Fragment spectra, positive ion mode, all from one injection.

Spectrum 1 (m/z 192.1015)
strong (>30%): 150.091 [C9H12NO+ (loss of C2H2O)] 192.101 [C11H14NO2+ (precursor)]
medium (5-30%): 107.073 [C7H9N+•] 108.081 [C7H10N+ (loss of C4H4O2)] 134.060 [C8H8NO+ (loss of C3H6O)] 149.084 [C9H11NO+•] 174.092 [C11H12NO+ (loss of H2O)] 181.073
weak (<5%): 132.080 135.045
Interpretation: Composition C11H14NO2+; not identified further. Class: Pyridines and derivatives. (p = 1.00). Retention 138 s.

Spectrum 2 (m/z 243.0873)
strong (>30%): 172.087 [C10H10N3+ (loss of C2HNO2)] 198.066 [C11H8N3O+ (loss of CH3NO)] 216.077 [C11H10N3O2+ (loss of HCN)] 243.088 [C12H11N4O2+ (precursor)]
medium (5-30%): 145.076 [C9H9N2+ (loss of C3H2N2O2)] 170.072 [C10H8N3+ (loss of C2H3NO2)] 173.090 199.068 200.083 [C11H10N3O+ (loss of HNCO)] 217.079
Interpretation: [M+H]+ of lumichrome (C12H10N4O2); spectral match. Cc1cc2nc3[nH]c(=O)[nH]c(=O)c3nc2cc1C. Class: Organoheterocyclic compounds / Pteridines and derivatives. Retention 199 s.

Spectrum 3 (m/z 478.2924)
strong (>30%): 337.271
medium (5-30%): 95.088 105.068 111.119 121.103 133.103 189.124 199.148 [C15H19+] 306.273 338.275
Interpretation: LPE 18:2, C23H44NO7P, [M+H]+; lysophosphatidylethanolamine by its class-specific fragments. Retention 343 s.

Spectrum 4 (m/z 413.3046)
strong (>30%): 250.172 [C19H22+•] 251.178 269.190 [C19H25O+] 285.186 [C19H25O2+]
medium (5-30%): 173.097 [C12H13O+] 197.132 [C15H17+] 239.180 [C18H23+] 267.177 268.180 367.298 [C26H39O+ (loss of CH2O2)]
Interpretation: Composition C27H41O3+; not identified further. (p = 1.00). Retention 348 s.

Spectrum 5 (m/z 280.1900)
strong (>30%): 224.128 [C12H18NO3+ (loss of C4H8)] 280.191 [C16H26NO3+ (precursor)]
medium (5-30%): 150.090 [C9H12NO+] 152.106 [C9H14NO+] 195.089 [C10H13NO3+•] 225.132
weak (<5%): 109.101 136.112 178.122 194.081
Interpretation: C16H26NO3+; most likely C16H25NO3 as [M+H]+. No structure assigned. (p = 0.97). Retention 359 s.

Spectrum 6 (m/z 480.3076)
strong (>30%): 339.290 [C21H39O3+]
medium (5-30%): 107.088 109.065 [C7H9O+] 109.100 119.087 143.083 145.094 147.111 269.158 308.296 [C20H38NO+]
Interpretation: Fragments are those of a lysophosphatidylethanolamine. Mass fits LPE 18:1, C23H46NO7P, as [M+H]+. Retention 362 s.

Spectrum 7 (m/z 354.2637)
strong (>30%): 182.117 [C10H16NO2+] 200.127 [C10H18NO3+]
medium (5-30%): 109.100 136.111 [C9H14N+] 137.095 [C9H13O+] 164.107 [C10H14NO+] 165.091 [C10H13O2+] 183.101 [C10H15O3+] 224.128 [C12H18NO3+] 312.251
Interpretation: Composition C20H36NO4+; not identified further. (p = 1.00). Retention 366 s.

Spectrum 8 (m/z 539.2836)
strong (>30%): 165.091 [C10H13O2+] 183.101 [C10H15O3+] 225.112 [C12H17O4+] 243.123 [C12H19O5+]
medium (5-30%): 184.104 201.113 [C10H17O4+] 226.117 285.137 479.257 539.289 [C26H44NaO10+ (precursor)]
Interpretation: C26H44NaO10+; most likely C26H44O10 as [M+Na]+. No structure assigned. (p = 0.92). Retention 393 s.

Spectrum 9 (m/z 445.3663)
strong (>30%): 175.112 [C12H15O+] 191.106 [C12H15O2+] 269.190 287.200 [C19H27O2+] 409.345 [C29H45O+ (loss of 2 H2O)] 427.356 [C29H47O2+ (loss of H2O)] 445.367 [C29H49O3+ (precursor)]
medium (5-30%): 147.117 [C11H15+] 173.095 428.360
Interpretation: Composition C29H49O3+; not identified further. Class: Steroids and steroid derivatives. (p = 1.00). Retention 395 s.

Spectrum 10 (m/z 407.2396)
strong (>30%): 295.115 [C13H20NaO6+] 347.219 [C19H32NaO4+ (loss of C2H4O2)] 407.239 [C21H36NaO6+ (precursor)]
medium (5-30%): 167.107 [C10H15O2+] 195.100 [C9H16NaO3+] 213.111 235.093 [C11H16NaO4+] 348.220
weak (<5%): 107.085 [C8H11+] 267.171
Interpretation: C21H36NaO6+; most likely C21H36O6 as [M+Na]+. No structure assigned. (p = 0.95). Retention 395 s.

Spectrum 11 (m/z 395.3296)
strong (>30%): 157.100 185.131 [C14H17+] 197.132 [C15H17+] 199.148 [C15H19+] 211.147 [C16H19+] 213.164 [C16H21+] 223.149 225.164 [C17H21+] 251.179 [C19H23+] 253.194 [C19H25+]
Interpretation: Composition C28H43O+; not identified further. Class: Steroids and steroid derivatives. (p = 1.00). Retention 430 s.
Possible structures (probability): Cerevisterol, CC(C)C(C)C=CC(C)C1CCC2C3=CC(O)C4(O)CC(O)CCC4(C)C3CCC21C as [M+H-2H2O]+ 0.16 | ergosta-5,7,22,24(28)-tetraen-3beta-ol, C=C(C=CC(C)C1CCC2C3=CC=C4CC(O)CCC4(C)C3CCC21C)C(C)C as [M+H]+ 0.14 | 2beta,3beta,12alpha-trihydroxyergosta-7,22-diene, CC(C)C(C)C=CC(C)C1CCC2C3=CCC4CC(O)C(O)CC4(C)C3CC(O)C21C as [M+H-2H2O]+ 0.06 | something else 0.64

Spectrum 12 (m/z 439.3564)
strong (>30%): 149.132 [C11H17+] 189.164 [C14H21+] 191.180 [C14H23+] 203.179 [C15H23+] 205.193
medium (5-30%): 133.102 135.116 147.116 [C11H15+] 201.164 [C15H21+] 204.182
Interpretation: Composition C30H47O2+; not identified further. Class: Prenol lipids. (p = 1.00). Retention 432 s.

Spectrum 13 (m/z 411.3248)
strong (>30%): 173.096 [C12H13O+] 191.107 [C12H15O2+]
medium (5-30%): 174.100 175.111 [C12H15O+] 192.111 213.128 [C15H17O+] 215.143 [C15H19O+] 227.143 [C16H19O+] 241.158 [C17H21O+] 393.317 [C28H41O+ (loss of H2O)]
Interpretation: Composition C28H43O2+; not identified further. Class: Steroids and steroid derivatives. (p = 1.00). Retention 451 s.

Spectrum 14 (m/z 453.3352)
strong (>30%): 435.326 [C30H43O2+ (loss of H2O)]
medium (5-30%): 161.096 [C11H13O+] 189.126 203.143 [C14H19O+] 231.175 [C16H23O+] 297.185 [C20H25O2+] 407.330 [C29H43O+ (loss of CH2O2)] 436.330 437.340 453.339 [C30H45O3+ (precursor)]
Interpretation: Composition C30H45O3+; not identified further. (p = 1.00). Retention 459 s.

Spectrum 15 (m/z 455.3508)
strong (>30%): 437.340 [C30H45O2+ (loss of H2O)]
medium (5-30%): 107.086 [C8H11+] 135.079 149.131 [C11H17+] 191.142 217.123 [C14H17O2+] 299.198 419.332 [C30H43O+ (loss of 2 H2O)] 438.343 455.351 [C30H47O3+ (precursor)]
Interpretation: Composition C30H47O3+; not identified further. (p = 1.00). Retention 464 s.

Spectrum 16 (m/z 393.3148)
strong (>30%): 157.101 [C12H13+] 195.116 [C15H15+] 209.131 [C16H17+] 223.149 [C17H19+] 235.148 [C18H19+] 249.164 [C19H21+] 250.171 [C19H22+•] 251.178 375.302
medium (5-30%): 221.131 [C17H17+]
Interpretation: Tentative composition C28H41O+. (p = 0.86). Retention 478 s.

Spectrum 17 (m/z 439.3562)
strong (>30%): 107.084 [C8H11+] 109.102 [C8H13+] 133.101 [C10H13+] 135.115 137.130 147.119 149.131 163.148 [C12H19+] 203.178 [C15H23+] 437.326
Interpretation: Composition C30H47O2+; not identified further. (p = 1.00). Retention 483 s.

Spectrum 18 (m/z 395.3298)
strong (>30%): 157.100 [C12H13+] 183.116 [C14H15+] 185.132 [C14H17+] 197.131 [C15H17+] 199.148 [C15H19+] 211.147 [C16H19+] 213.162 223.147 [C17H19+] 251.178 [C19H23+] 253.193
Interpretation: Composition C28H43O+; not identified further. Class: Steroids and steroid derivatives. (p = 1.00). Retention 487 s.
Possible structures (probability): Cerevisterol, CC(C)C(C)C=CC(C)C1CCC2C3=CC(O)C4(O)CC(O)CCC4(C)C3CCC21C as [M+H-2H2O]+ 0.17 | ergosta-5,7,22,24(28)-tetraen-3beta-ol, C=C(C=CC(C)C1CCC2C3=CC=C4CC(O)CCC4(C)C3CCC21C)C(C)C as [M+H]+ 0.14 | 2beta,3beta,12alpha-trihydroxyergosta-7,22-diene, CC(C)C(C)C=CC(C)C1CCC2C3=CCC4CC(O)C(O)CC4(C)C3CC(O)C21C as [M+H-2H2O]+ 0.06 | something else 0.63

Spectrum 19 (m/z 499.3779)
strong (>30%): 175.148 [C13H19+] 421.347 [C30H45O+ (loss of C2H6O3)]
medium (5-30%): 135.116 [C10H15+] 187.149 223.095 [C12H15O4+] 299.236 [C21H31O+] 353.281 403.334 [C30H43+ (loss of C2H8O4)] 422.351 439.359 [C30H47O2+ (loss of C2H4O2)]
Interpretation: Composition C32H51O4+; not identified further. (p = 1.00). Retention 490 s.

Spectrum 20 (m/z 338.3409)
strong (>30%): 95.086 [C7H11+] 97.100 [C7H13+] 100.076 [C5H10NO+] 107.086 [C8H11+] 114.092 [C6H12NO+] 121.101 [C9H13+] 135.116 [C10H15+] 149.131 303.304 [C22H39+ (loss of H2O + NH3)] 338.341 [C22H44NO+ (precursor)]
Interpretation: [M+H]+ of FA 22:1 amide, C22H43NO; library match, given at the level the spectrum supports. (fatty acid amide). Retention 503 s.

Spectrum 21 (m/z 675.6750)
strong (>30%): 321.314 [C22H41O+] 338.342 [C22H44NO+]
medium (5-30%): 97.100 109.101 [C8H13+] 111.115 121.101 [C9H13+] 149.132 [C11H17+] 303.305 [C22H39+] 322.317 339.347
Interpretation: Composition C44H87N2O2+; not identified further. Class: Fatty Acyls. (p = 0.99). Retention 506 s.

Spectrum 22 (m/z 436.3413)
strong (>30%): 149.024 [C8H5O3+]
medium (5-30%): 95.087 135.079 147.116 [C11H15+] 150.028 161.131 [C12H17+] 183.100 189.163 [C14H21+] 203.178 313.122
Interpretation: Composition C26H46NO4+; not identified further. Class: Benzene and substituted derivatives. (p = 0.93). Retention 506 s.

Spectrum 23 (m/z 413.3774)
strong (>30%): 145.100 159.117 [C12H15+] 161.133 [C12H17+] 173.132 [C13H17+] 213.164 [C16H21+]
medium (5-30%): 133.101 [C10H13+] 177.126 187.148 [C14H19+] 199.150 395.369
Interpretation: Composition C29H49O+; not identified further. Class: Steroids and steroid derivatives. (p = 0.99). Retention 507 s.

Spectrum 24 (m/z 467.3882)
strong (>30%): 95.086 [C7H11+] 109.100 [C8H13+] 121.101 [C9H13+] 135.118 147.116 [C11H15+] 161.132 [C12H17+] 175.146 189.163 [C14H21+] 191.180 [C14H23+] 203.179 [C15H23+]
Interpretation: Composition C32H51O2+; not identified further. Class: Prenol lipids. (p = 1.00). Retention 540 s.

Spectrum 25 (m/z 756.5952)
strong (>30%): 276.269 [C19H34N+]
medium (5-30%): 239.092 [C12H15O5+] 247.243 259.241 [C19H31+] 277.272 294.276 300.290 [C18H38NO2+] 558.519 559.520 [C41H67+] 576.530
Interpretation: C43H82NO9+; most likely C43H81NO9 as [M+H]+. No structure assigned. Class: Sphingolipids. (p = 0.95). Retention 557 s.

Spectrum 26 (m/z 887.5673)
strong (>30%): 533.254 [C33H33N4O3+] 592.267 [C37H38NO6+] 593.273 [C35H37N4O5+] 594.276 887.565 [C55H75N4O6+ (precursor)]
medium (5-30%): 534.258 595.281 869.555 [C55H73N4O5+ (loss of H2O)] 870.559
weak (<5%): 885.549
Interpretation: C55H75N4O6+; most likely C55H74N4O6 as [M+H]+. No structure assigned. Class: Tetrapyrroles and derivatives. (p = 0.98). Retention 606 s.

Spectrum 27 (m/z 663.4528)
strong (>30%): 439.201 [C26H32O4P+] 495.265 [C30H40O4P+] 496.268 551.326 [C34H48O4P+]
medium (5-30%): 383.141 [C22H24O4P+] 440.206 552.328 607.390 [C38H56O4P+ (loss of C4H8)] 608.393 663.456 [C42H64O4P+ (precursor)]
Interpretation: Putatively Tris(2,4-di-tert-butylphenyl)phosphate (C42H63O4P, [M+H]+): CC(C)(C)c1ccc(OP(=O)(Oc2ccc(C(C)(C)C)cc2C(C)(C)C)Oc2ccc(C(C)(C)C)cc2C(C)(C)C)c(C(C)(C)C)c1. (Organic acids and derivatives / Organic phosphoric acids and derivatives). Retention 615 s.

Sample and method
Organism or sample type: Atta texana
MS platform: maXis
Sample metadata: setting: trash location TT; method: C18 reversed phase LC, maXis Q-TOF, ESI positive; extract: dichloromethane-methanol (2:1); material: ant trash material
Project: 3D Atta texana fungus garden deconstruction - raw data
Keywords: Atta texana, Fungus-growing Atta texana
Repository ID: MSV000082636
